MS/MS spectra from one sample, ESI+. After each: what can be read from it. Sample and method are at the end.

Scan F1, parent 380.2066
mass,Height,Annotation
345.170,100,C20H25O5+ loss of H2O + NH3
229.086,56,
289.107,43,
363.181,31,C20H27O6+ loss of NH3
243.102,29,
285.149,26,C18H21O3+ loss of C2H9NO3
327.159,25,C20H23O4+ loss of 2 H2O + NH3
299.164,22,C19H23O3+ loss of CH7NO3
189.055,19,C11H9O3+
267.138,16,C18H19O2+
317.174,15,
303.159,12,C18H23O4+ loss of C2H7NO2
243.138,12,C16H19O2+
271.097,10,
149.060,10,C9H9O2+
123.044,9,C7H7O2+
271.169,9,C18H23O2+
281.154,9,C19H21O2+ loss of CH9NO4
215.107,8,C14H15O2+
257.154,8,C17H21O2+
239.143,7,C17H19O+
207.065,7,C11H11O4+
95.049,6,C6H7O+
119.086,6,C9H11+
227.107,6,
201.091,6,C13H13O2+
253.087,6,
225.091,6,
95.086,6,C7H11+
380.210,6,precursor
121.101,5,C9H13+
253.159,5,C18H21O+
309.149,5,C20H21O3+ loss of H9NO3
171.117,5,C13H15+
133.101,5,C10H13+
107.086,5,C8H11+
Result: C20H30NO6+; most likely C20H26O6 as [M+NH4]+. No structure assigned. Estimated probability 0.99. RT 7.5 min.

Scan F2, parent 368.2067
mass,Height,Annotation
333.170,100,C19H25O5+ loss of H2O + NH3
351.181,71,C19H27O6+ loss of NH3
305.175,48,C18H25O4+ loss of CH5NO2
315.159,47,C19H23O4+ loss of 2 H2O + NH3
287.164,45,C18H23O3+ loss of CH7NO3
101.060,38,C5H9O2+
273.149,30,C17H21O3+ loss of C2H9NO3
333.207,29,
231.138,29,C15H19O2+
259.170,24,C17H23O2+
245.154,23,C16H21O2+
189.091,22,C12H13O2+
351.143,20,
315.196,19,
269.154,18,C18H21O2+ loss of CH9NO4
107.086,17,C8H11+
291.159,17,C17H23O4+ loss of C2H7NO2
133.101,17,C10H13+
161.096,16,C11H13O+
171.117,16,C13H15+
145.101,16,C11H13+
119.086,16,C9H11+
319.155,16,C18H23O5+ loss of CH7NO
255.138,16,C17H19O2+
213.128,15,
227.143,15,C16H19O+
159.117,14,C12H15+
185.133,14,C14H17+
157.101,14,C12H13+
121.101,14,C9H13+
81.070,14,C6H9+
173.133,13,C13H17+
305.139,13,C17H21O5+ loss of C2H9NO
333.133,13,
301.144,13,C18H21O4+ loss of CH9NO2
109.101,13,C8H13+
Result: C19H30NO6+; most likely C19H26O6 as [M+NH4]+. No structure assigned. Estimated probability 0.98. RT 7.5 min.

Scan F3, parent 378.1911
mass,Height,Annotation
361.165,100,C20H25O6+ loss of NH3
343.154,78,C20H23O5+ loss of H2O + NH3
154.099,77,
189.055,62,C11H9O3+
83.049,61,C5H7O+
297.149,52,C19H21O3+ loss of CH7NO3
315.160,46,C19H23O4+ loss of CH5NO2
189.091,36,C12H13O2+
325.144,36,C20H21O4+ loss of 2 H2O + NH3
301.144,23,C18H21O4+ loss of C2H7NO2
215.107,23,C14H15O2+
283.133,22,C18H19O3+ loss of C2H9NO3
378.192,20,precursor
269.154,20,C18H21O2+
163.075,19,C10H11O2+
153.091,19,C9H13O2+
161.096,18,C11H13O+
255.138,18,C17H19O2+
187.112,18,C13H15O+
233.117,17,C14H17O3+
217.086,17,C13H13O3+
149.096,16,C10H13O+
161.060,16,C10H9O2+
135.080,16,C9H11O+
203.107,16,C13H15O2+
139.075,16,C8H11O2+
343.191,15,
107.086,14,C8H11+
207.065,14,C11H11O4+
173.096,14,C12H13O+
93.070,13,C7H9+
137.096,13,C9H13O+
231.102,12,C14H15O3+
191.070,12,C11H11O3+
133.101,12,C10H13+
259.097,12,C15H15O4+
Result: C20H28NO6+; most likely C20H24O6 as [M+NH4]+. No structure assigned. Estimated probability 0.99. RT 7.6 min.

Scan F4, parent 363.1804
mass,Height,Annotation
229.086,100,C14H13O3+
345.170,66,C20H25O5+ loss of H2O
223.096,62,C12H15O4+
285.149,59,C18H21O3+ loss of C2H6O3
289.108,52,C16H17O5+ loss of C4H10O
363.180,49,precursor
243.102,45,C15H15O3+
243.138,40,C16H19O2+
149.060,40,C9H9O2+
327.159,39,C20H23O4+ loss of 2 H2O
299.164,37,C19H23O3+ loss of CH2O2 + H2O
267.138,31,C18H19O2+ loss of C2H8O4
257.154,28,C17H21O2+
189.055,28,C11H9O3+
107.086,27,C8H11+
121.101,25,C9H13+
93.070,24,C7H9+
119.086,24,C9H11+
215.107,24,C14H15O2+
145.101,23,C11H13+
95.086,23,C7H11+
201.091,22,C13H13O2+
95.049,21,C6H7O+
81.070,21,C6H9+
157.101,21,C12H13+
133.101,20,C10H13+
173.096,20,C12H13O+
239.144,20,C17H19O+
105.070,20,C8H9+
317.175,20,C19H25O4+ loss of CH2O2
303.159,19,C18H23O4+ loss of C2H4O2
187.112,19,C13H15O+
109.065,18,C7H9O+
171.117,18,C13H15+
345.207,18,
281.154,18,C19H21O2+ loss of CH6O4
Result: Composition C20H27O6+; not identified further. Estimated probability 1.00. RT 7.5 min.

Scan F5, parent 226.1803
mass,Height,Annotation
226.180,100,precursor
208.170,54,C13H22NO+ loss of H2O
180.175,16,C12H22N+ loss of CH2O2
150.063,5,
110.096,5,C7H12N+
138.091,5,C8H12NO+ loss of C5H12O
198.185,3,C12H24NO+ loss of CO
149.060,2,
83.086,2,
106.037,2,
Result: C13H24NO2+; most likely C13H23NO2 as [M+H]+. No structure assigned. Estimated probability 0.87. RT 7.6 min.

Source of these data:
Source given for the study: environmental samples
Instrument: Q Exactive
Preparation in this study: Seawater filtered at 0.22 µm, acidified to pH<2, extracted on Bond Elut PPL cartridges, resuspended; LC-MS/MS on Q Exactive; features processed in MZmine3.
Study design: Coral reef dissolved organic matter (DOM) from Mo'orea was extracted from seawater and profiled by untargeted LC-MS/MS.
Material: seawater DOM (PPL extract)
Setting: coral reef, Mo'orea
Method: Q Exactive LC-MS/MS, PPL extract
Title: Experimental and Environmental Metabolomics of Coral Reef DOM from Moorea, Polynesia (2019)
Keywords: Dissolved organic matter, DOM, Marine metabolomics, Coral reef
